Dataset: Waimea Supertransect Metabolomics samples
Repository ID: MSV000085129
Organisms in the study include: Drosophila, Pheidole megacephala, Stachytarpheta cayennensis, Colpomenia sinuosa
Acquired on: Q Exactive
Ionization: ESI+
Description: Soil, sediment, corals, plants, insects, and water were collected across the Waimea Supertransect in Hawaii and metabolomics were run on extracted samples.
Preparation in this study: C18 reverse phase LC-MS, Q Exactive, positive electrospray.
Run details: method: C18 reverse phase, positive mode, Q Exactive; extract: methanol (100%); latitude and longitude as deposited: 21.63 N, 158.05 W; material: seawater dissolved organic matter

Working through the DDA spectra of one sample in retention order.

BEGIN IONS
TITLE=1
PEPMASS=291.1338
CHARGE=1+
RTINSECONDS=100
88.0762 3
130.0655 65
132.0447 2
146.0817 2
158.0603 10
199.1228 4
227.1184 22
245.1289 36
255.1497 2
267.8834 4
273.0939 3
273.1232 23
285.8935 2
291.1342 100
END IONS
Ion formula C15H19N2O4+; adduct and structure open. Estimated probability 0.95.
Fragment ions: 88.0762: C4H10NO+; 130.0655: C9H8N+; 158.0603: C10H8NO+; 199.1228: C13H15N2+ (loss of C2H4O4); 227.1184: C14H15N2O+ (loss of CH2O2 + H2O); 245.1289: C14H17N2O2+ (loss of CH2O2); 273.1232: C15H17N2O3+ (loss of H2O); 291.1342: C15H19N2O4+ (precursor)

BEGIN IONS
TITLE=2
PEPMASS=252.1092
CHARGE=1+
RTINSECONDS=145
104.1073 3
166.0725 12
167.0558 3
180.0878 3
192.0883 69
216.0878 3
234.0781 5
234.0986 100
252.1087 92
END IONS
C10H14N5O3+ fits the precursor and fragments; [M+H]+ of C10H13N5O3. Structure not assigned.
Fragment ions: 166.0725: C6H8N5O+ (loss of C4H6O2); 192.0883: C8H10N5O+ (loss of C2H4O2); 234.0986: C10H12N5O2+ (loss of H2O); 252.1087: C10H14N5O3+ (precursor)

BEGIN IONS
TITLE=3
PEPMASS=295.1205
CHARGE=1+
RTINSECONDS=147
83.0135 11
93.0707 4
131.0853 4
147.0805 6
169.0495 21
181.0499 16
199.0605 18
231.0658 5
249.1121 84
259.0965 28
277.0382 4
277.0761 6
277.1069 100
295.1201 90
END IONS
Not annotated.
